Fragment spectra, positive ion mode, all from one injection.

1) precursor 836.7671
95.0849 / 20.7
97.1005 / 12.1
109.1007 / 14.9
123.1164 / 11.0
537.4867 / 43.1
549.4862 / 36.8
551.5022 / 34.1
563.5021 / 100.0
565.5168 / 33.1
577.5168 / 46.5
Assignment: triacylglycerol; TG 49:1; C52H98O6; [M+NH4]+. Observed at 28.3 min.
Peaks:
- 577.5168 = C37H69O4+
- 565.5168 = C36H69O4+
- 563.5021 = C36H67O4+
- 551.5022 = C35H67O4+
- 549.4862 = C35H65O4+
- 537.4867 = C34H65O4+
- 123.1164 = C9H15+
- 109.1007 = C8H13+
- 97.1005 = C7H13+
- 95.0849 = C7H11+

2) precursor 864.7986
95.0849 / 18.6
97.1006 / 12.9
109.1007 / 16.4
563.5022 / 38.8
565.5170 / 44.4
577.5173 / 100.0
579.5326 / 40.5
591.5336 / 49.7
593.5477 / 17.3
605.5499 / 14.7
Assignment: Level 3: TG 51:1 | C54H102O6 | [M+NH4]+. Observed at 28.4 min.
Peaks:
- 605.5499 = C39H73O4+
- 593.5477 = C38H73O4+
- 591.5336 = C38H71O4+
- 579.5326 = C37H71O4+
- 577.5173 = C37H69O4+
- 565.5170 = C36H69O4+
- 563.5022 = C36H67O4+
- 109.1007 = C8H13+
- 97.1006 = C7H13+
- 95.0849 = C7H11+

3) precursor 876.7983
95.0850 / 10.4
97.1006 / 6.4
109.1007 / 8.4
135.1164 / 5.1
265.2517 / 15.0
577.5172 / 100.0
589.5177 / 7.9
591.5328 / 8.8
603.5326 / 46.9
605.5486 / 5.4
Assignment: Lipid: TG 52:2 (C55H102O6, [M+NH4]+). Observed at 28.3 min.
Peaks:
- 605.5486 = C39H73O4+
- 603.5326 = C39H71O4+
- 591.5328 = C38H71O4+
- 589.5177 = C38H69O4+
- 577.5172 = C37H69O4+
- 265.2517 = C18H33O+
- 135.1164 = C10H15+
- 109.1007 = C8H13+
- 97.1006 = C7H13+
- 95.0850 = C7H11+

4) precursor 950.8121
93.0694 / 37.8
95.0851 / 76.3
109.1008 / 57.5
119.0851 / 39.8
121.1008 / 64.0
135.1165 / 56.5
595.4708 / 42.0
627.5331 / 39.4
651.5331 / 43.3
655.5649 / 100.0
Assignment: [M+NH4]+ of TG 58:7, C61H104O6 (rule-based lipid annotation). Observed at 27.8 min.
Peaks:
- 655.5649 = C43H75O4+
- 651.5331 = C43H71O4+
- 627.5331 = C41H71O4+
- 595.4708 = C39H63O4+
- 135.1165 = C10H15+
- 121.1008 = C9H13+
- 119.0851 = C9H11+
- 109.1008 = C8H13+
- 95.0851 = C7H11+
- 93.0694 = C7H9+

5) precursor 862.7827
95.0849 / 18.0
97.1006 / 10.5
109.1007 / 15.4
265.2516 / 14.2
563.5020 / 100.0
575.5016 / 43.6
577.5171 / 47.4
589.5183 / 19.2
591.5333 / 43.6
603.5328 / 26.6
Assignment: Lipid: TG 51:2 (C54H100O6, [M+NH4]+). Observed at 28.0 min.
Peaks:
- 603.5328 = C39H71O4+
- 591.5333 = C38H71O4+
- 589.5183 = C38H69O4+
- 577.5171 = C37H69O4+
- 575.5016 = C37H67O4+
- 563.5020 = C36H67O4+
- 265.2516 = C18H33O+
- 109.1007 = C8H13+
- 97.1006 = C7H13+
- 95.0849 = C7H11+

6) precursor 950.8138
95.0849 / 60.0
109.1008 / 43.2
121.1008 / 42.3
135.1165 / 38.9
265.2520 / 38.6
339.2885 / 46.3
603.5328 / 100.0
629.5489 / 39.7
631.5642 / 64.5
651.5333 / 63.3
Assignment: triacylglycerol; TG 58:7; C61H104O6; [M+NH4]+. Observed at 27.9 min.
Peaks:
- 651.5333 = C43H71O4+
- 631.5642 = C41H75O4+
- 629.5489 = C41H73O4+
- 603.5328 = C39H71O4+
- 339.2885 = C21H39O3+
- 265.2520 = C18H33O+
- 135.1165 = C10H15+
- 121.1008 = C9H13+
- 109.1008 = C8H13+
- 95.0849 = C7H11+

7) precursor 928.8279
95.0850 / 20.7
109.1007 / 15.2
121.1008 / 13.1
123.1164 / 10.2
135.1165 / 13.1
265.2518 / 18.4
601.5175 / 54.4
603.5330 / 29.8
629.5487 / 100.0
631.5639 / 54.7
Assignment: triacylglycerol; TG 56:4; C59H106O6; [M+NH4]+. Observed at 28.4 min.
Peaks:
- 631.5639 = C41H75O4+
- 629.5487 = C41H73O4+
- 603.5330 = C39H71O4+
- 601.5175 = C39H69O4+
- 265.2518 = C18H33O+
- 135.1165 = C10H15+
- 123.1164 = C9H15+
- 121.1008 = C9H13+
- 109.1007 = C8H13+
- 95.0850 = C7H11+

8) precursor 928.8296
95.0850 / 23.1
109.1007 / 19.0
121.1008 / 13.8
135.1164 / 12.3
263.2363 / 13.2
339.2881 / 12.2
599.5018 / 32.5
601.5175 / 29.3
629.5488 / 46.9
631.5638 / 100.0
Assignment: [M+NH4]+ of TG 56:4, C59H106O6 (rule-based lipid annotation). Observed at 28.6 min.
Peaks:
- 631.5638 = C41H75O4+
- 629.5488 = C41H73O4+
- 601.5175 = C39H69O4+
- 599.5018 = C39H67O4+
- 339.2881 = C21H39O3+
- 263.2363 = C18H31O+
- 135.1164 = C10H15+
- 121.1008 = C9H13+
- 109.1007 = C8H13+
- 95.0850 = C7H11+

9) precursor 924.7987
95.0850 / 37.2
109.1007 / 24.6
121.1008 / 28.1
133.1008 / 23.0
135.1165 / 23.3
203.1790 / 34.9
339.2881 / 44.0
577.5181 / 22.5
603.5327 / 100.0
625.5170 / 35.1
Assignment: Lipid: TG 56:6 (C59H102O6, [M+NH4]+). Observed at 27.9 min.
Peaks:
- 625.5170 = C41H69O4+
- 603.5327 = C39H71O4+
- 577.5181 = C37H69O4+
- 339.2881 = C21H39O3+
- 203.1790 = C15H23+
- 135.1165 = C10H15+
- 133.1008 = C10H13+
- 121.1008 = C9H13+
- 109.1007 = C8H13+
- 95.0850 = C7H11+

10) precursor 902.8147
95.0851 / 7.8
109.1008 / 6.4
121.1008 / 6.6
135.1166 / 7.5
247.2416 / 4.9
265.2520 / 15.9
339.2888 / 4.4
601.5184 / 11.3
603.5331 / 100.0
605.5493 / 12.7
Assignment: triacylglycerol; TG 54:3; C57H104O6; [M+NH4]+. Observed at 28.6 min.
Peaks:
- 605.5493 = C39H73O4+
- 603.5331 = C39H71O4+
- 601.5184 = C39H69O4+
- 339.2888 = C21H39O3+
- 265.2520 = C18H33O+
- 247.2416 = C18H31+
- 135.1166 = C10H15+
- 121.1008 = C9H13+
- 109.1008 = C8H13+
- 95.0851 = C7H11+

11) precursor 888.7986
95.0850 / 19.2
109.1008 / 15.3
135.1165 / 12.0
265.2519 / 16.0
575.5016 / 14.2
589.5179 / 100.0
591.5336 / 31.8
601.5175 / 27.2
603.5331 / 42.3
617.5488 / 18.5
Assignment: [M+NH4]+ of TG 53:3, C56H102O6 (rule-based lipid annotation). Observed at 28.1 min.
Peaks:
- 617.5488 = C40H73O4+
- 603.5331 = C39H71O4+
- 601.5175 = C39H69O4+
- 591.5336 = C38H71O4+
- 589.5179 = C38H69O4+
- 575.5016 = C37H67O4+
- 265.2519 = C18H33O+
- 135.1165 = C10H15+
- 109.1008 = C8H13+
- 95.0850 = C7H11+

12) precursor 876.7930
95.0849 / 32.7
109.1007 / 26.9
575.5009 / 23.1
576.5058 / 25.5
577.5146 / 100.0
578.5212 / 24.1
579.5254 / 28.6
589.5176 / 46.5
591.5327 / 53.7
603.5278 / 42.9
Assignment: Likely formula C55H102O6 ([M+NH4]+, ion C55H106NO6+). Class: Glycerolipids. Observed at 28.2 min.
Peaks:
- 591.5327 = C38H71O4+
- 589.5176 = C38H69O4+
- 577.5146 = C37H69O4+
- 575.5009 = C37H67O4+
- 109.1007 = C8H13+
- 95.0849 = C7H11+

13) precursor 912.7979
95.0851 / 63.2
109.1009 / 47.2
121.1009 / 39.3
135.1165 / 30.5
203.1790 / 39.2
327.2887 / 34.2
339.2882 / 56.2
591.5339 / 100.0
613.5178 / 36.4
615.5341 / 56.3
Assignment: [M+NH4]+ of TG 55:5, C58H102O6 (rule-based lipid annotation). Observed at 28.0 min.
Peaks:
- 615.5341 = C40H71O4+
- 613.5178 = C40H69O4+
- 591.5339 = C38H71O4+
- 339.2882 = C21H39O3+
- 327.2887 = C20H39O3+
- 203.1790 = C15H23+
- 135.1165 = C10H15+
- 121.1009 = C9H13+
- 109.1009 = C8H13+
- 95.0851 = C7H11+

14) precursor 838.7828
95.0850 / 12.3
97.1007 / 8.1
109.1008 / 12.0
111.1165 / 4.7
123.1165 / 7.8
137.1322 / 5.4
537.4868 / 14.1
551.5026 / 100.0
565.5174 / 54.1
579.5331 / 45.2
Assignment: Level 3: TG 49:0 | C52H100O6 | [M+NH4]+. Observed at 28.3 min.
Peaks:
- 579.5331 = C37H71O4+
- 565.5174 = C36H69O4+
- 551.5026 = C35H67O4+
- 537.4868 = C34H65O4+
- 137.1322 = C10H17+
- 123.1165 = C9H15+
- 111.1165 = C8H15+
- 109.1008 = C8H13+
- 97.1007 = C7H13+
- 95.0850 = C7H11+

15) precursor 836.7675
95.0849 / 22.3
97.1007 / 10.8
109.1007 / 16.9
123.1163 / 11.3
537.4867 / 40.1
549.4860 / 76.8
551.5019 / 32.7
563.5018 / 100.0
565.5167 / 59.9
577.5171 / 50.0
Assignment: Lipid: TG 49:1 (C52H98O6, [M+NH4]+). Observed at 28.1 min.
Peaks:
- 577.5171 = C37H69O4+
- 565.5167 = C36H69O4+
- 563.5018 = C36H67O4+
- 551.5019 = C35H67O4+
- 549.4860 = C35H65O4+
- 537.4867 = C34H65O4+
- 123.1163 = C9H15+
- 109.1007 = C8H13+
- 97.1007 = C7H13+
- 95.0849 = C7H11+

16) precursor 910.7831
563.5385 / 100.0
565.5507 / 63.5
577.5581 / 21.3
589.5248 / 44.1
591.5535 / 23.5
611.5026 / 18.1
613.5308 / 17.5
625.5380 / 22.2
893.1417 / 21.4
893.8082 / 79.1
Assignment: Ion formula C58H104NO6+; adduct and structure open. Observed at 27.8 min.
Peaks:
- 625.5380 = C38H73O6+
- 611.5026 = C40H67O4+
- 577.5581 = C41H71N+•
- 563.5385 = C37H71O3+

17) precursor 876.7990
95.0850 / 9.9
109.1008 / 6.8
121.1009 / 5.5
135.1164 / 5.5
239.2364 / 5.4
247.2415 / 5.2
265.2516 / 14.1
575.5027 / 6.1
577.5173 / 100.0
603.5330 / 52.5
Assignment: triacylglycerol; TG 52:2; C55H102O6; [M+NH4]+. Observed at 28.5 min.
Peaks:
- 603.5330 = C39H71O4+
- 577.5173 = C37H69O4+
- 575.5027 = C37H67O4+
- 265.2516 = C18H33O+
- 247.2415 = C18H31+
- 239.2364 = C16H31O+
- 135.1164 = C10H15+
- 121.1009 = C9H13+
- 109.1008 = C8H13+
- 95.0850 = C7H11+

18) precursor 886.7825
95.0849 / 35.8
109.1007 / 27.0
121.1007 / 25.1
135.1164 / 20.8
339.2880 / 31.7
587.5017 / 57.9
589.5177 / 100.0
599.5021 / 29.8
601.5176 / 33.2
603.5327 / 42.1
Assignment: Level 3: TG 53:4 | C56H100O6 | [M+NH4]+. Observed at 27.9 min.
Peaks:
- 603.5327 = C39H71O4+
- 601.5176 = C39H69O4+
- 599.5021 = C39H67O4+
- 589.5177 = C38H69O4+
- 587.5017 = C38H67O4+
- 339.2880 = C21H39O3+
- 135.1164 = C10H15+
- 121.1007 = C9H13+
- 109.1007 = C8H13+
- 95.0849 = C7H11+

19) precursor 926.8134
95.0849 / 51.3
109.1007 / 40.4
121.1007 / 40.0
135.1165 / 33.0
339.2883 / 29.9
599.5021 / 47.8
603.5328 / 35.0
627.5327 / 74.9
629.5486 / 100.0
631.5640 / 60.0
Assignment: Level 3: TG 56:5 | C59H104O6 | [M+NH4]+. Observed at 28.2 min.
Peaks:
- 631.5640 = C41H75O4+
- 629.5486 = C41H73O4+
- 627.5327 = C41H71O4+
- 603.5328 = C39H71O4+
- 599.5021 = C39H67O4+
- 339.2883 = C21H39O3+
- 135.1165 = C10H15+
- 121.1007 = C9H13+
- 109.1007 = C8H13+
- 95.0849 = C7H11+

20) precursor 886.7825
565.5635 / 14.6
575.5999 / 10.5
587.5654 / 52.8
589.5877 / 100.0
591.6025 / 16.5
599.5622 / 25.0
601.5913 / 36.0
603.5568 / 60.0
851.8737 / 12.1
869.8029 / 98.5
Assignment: Ion formula C56H104NO6+; adduct and structure open. Class: Glycerolipids. Observed at 27.9 min.
Peaks:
- 601.5913 = C41H77O2+
- 589.5877 = C40H77O2+

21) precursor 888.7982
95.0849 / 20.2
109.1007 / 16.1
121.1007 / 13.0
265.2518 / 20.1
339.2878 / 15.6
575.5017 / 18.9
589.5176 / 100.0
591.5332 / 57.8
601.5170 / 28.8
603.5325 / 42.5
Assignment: Level 3: TG 53:3 | C56H102O6 | [M+NH4]+. Observed at 28.2 min.
Peaks:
- 603.5325 = C39H71O4+
- 601.5170 = C39H69O4+
- 591.5332 = C38H71O4+
- 589.5176 = C38H69O4+
- 575.5017 = C37H67O4+
- 339.2878 = C21H39O3+
- 265.2518 = C18H33O+
- 121.1007 = C9H13+
- 109.1007 = C8H13+
- 95.0849 = C7H11+

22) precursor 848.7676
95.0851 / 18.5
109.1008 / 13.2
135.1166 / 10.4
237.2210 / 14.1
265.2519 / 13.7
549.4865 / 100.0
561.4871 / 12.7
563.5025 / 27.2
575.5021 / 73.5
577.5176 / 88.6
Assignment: triacylglycerol; TG 50:2; C53H98O6; [M+NH4]+. Observed at 27.9 min.
Peaks:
- 577.5176 = C37H69O4+
- 575.5021 = C37H67O4+
- 563.5025 = C36H67O4+
- 561.4871 = C36H65O4+
- 549.4865 = C35H65O4+
- 265.2519 = C18H33O+
- 237.2210 = C16H29O+
- 135.1166 = C10H15+
- 109.1008 = C8H13+
- 95.0851 = C7H11+

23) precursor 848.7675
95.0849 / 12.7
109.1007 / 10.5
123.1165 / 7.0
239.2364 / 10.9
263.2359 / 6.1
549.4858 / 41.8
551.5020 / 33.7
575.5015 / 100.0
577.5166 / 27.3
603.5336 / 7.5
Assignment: [M+NH4]+ of TG 50:2, C53H98O6 (rule-based lipid annotation). Observed at 28.0 min.
Peaks:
- 603.5336 = C39H71O4+
- 577.5166 = C37H69O4+
- 575.5015 = C37H67O4+
- 551.5020 = C35H67O4+
- 549.4858 = C35H65O4+
- 263.2359 = C18H31O+
- 239.2364 = C16H31O+
- 123.1165 = C9H15+
- 109.1007 = C8H13+
- 95.0849 = C7H11+

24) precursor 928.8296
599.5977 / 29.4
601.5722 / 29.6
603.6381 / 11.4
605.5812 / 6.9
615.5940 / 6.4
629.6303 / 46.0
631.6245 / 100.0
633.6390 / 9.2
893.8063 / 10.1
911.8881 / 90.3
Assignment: Ion formula C59H110NO6+; adduct and structure open. Observed at 28.6 min.
Peaks:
- 601.5722 = C37H77O5+
- 599.5977 = C38H79O4+

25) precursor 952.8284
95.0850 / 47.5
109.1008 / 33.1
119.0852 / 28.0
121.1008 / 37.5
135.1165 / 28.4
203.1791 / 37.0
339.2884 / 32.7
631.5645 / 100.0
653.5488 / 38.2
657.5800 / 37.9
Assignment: Lipid: TG 58:6 (C61H106O6, [M+NH4]+). Observed at 28.3 min.
Peaks:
- 657.5800 = C43H77O4+
- 653.5488 = C43H73O4+
- 631.5645 = C41H75O4+
- 339.2884 = C21H39O3+
- 203.1791 = C15H23+
- 135.1165 = C10H15+
- 121.1008 = C9H13+
- 119.0852 = C9H11+
- 109.1008 = C8H13+
- 95.0850 = C7H11+

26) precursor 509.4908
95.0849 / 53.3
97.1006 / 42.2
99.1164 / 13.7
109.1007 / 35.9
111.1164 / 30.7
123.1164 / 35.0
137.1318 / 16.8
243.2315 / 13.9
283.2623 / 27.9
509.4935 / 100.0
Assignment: Tentative composition C33H65O3+. Observed at 28.1 min.
Peaks:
- 509.4935 = C33H65O3+ (precursor)
- 283.2623 = C18H35O2+
- 243.2315 = C15H31O2+
- 137.1318 = C10H17+
- 123.1164 = C9H15+
- 111.1164 = C8H15+
- 109.1007 = C8H13+
- 99.1164 = C7H15+
- 97.1006 = C7H13+
- 95.0849 = C7H11+

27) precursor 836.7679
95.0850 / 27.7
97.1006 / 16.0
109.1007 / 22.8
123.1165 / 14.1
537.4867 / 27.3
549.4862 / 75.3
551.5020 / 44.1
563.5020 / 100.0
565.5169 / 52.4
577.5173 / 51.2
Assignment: triacylglycerol; TG 49:1; C52H98O6; [M+NH4]+. Observed at 28.0 min.
Peaks:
- 577.5173 = C37H69O4+
- 565.5169 = C36H69O4+
- 563.5020 = C36H67O4+
- 551.5020 = C35H67O4+
- 549.4862 = C35H65O4+
- 537.4867 = C34H65O4+
- 123.1165 = C9H15+
- 109.1007 = C8H13+
- 97.1006 = C7H13+
- 95.0850 = C7H11+

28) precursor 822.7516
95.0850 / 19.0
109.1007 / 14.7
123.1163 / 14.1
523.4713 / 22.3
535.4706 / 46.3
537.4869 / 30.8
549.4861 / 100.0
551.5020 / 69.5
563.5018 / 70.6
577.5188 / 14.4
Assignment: Lipid: TG 48:1 (C51H96O6, [M+NH4]+). Observed at 27.8 min.
Peaks:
- 577.5188 = C37H69O4+
- 563.5018 = C36H67O4+
- 551.5020 = C35H67O4+
- 549.4861 = C35H65O4+
- 537.4869 = C34H65O4+
- 535.4706 = C34H63O4+
- 523.4713 = C33H63O4+
- 123.1163 = C9H15+
- 109.1007 = C8H13+
- 95.0850 = C7H11+

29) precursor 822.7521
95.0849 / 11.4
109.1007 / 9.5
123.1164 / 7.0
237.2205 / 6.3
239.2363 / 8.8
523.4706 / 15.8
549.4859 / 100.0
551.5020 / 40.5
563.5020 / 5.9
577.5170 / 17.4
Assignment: triacylglycerol; TG 48:1; C51H96O6; [M+NH4]+. Observed at 28.0 min.
Peaks:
- 577.5170 = C37H69O4+
- 563.5020 = C36H67O4+
- 551.5020 = C35H67O4+
- 549.4859 = C35H65O4+
- 523.4706 = C33H63O4+
- 239.2363 = C16H31O+
- 237.2205 = C16H29O+
- 123.1164 = C9H15+
- 109.1007 = C8H13+
- 95.0849 = C7H11+

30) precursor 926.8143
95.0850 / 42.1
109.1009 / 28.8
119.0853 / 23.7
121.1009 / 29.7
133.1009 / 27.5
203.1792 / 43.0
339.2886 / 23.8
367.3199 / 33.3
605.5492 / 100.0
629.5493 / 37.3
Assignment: triacylglycerol; TG 56:5; C59H104O6; [M+NH4]+. Only the total of carbons and double bonds is known. Observed at 28.3 min.
Peaks:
- 629.5493 = C41H73O4+
- 605.5492 = C39H73O4+
- 367.3199 = C23H43O3+
- 339.2886 = C21H39O3+
- 203.1792 = C15H23+
- 133.1009 = C10H13+
- 121.1009 = C9H13+
- 119.0853 = C9H11+
- 109.1009 = C8H13+
- 95.0850 = C7H11+

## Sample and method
Source given for the study: soil microbial community
Acquired on: LTQ Orbitrap Velos Pro
Treatment: dry soil, no rewetting
Method: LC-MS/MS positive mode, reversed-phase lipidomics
Time: 0 min after wet-up
Material: arid grassland soil
Data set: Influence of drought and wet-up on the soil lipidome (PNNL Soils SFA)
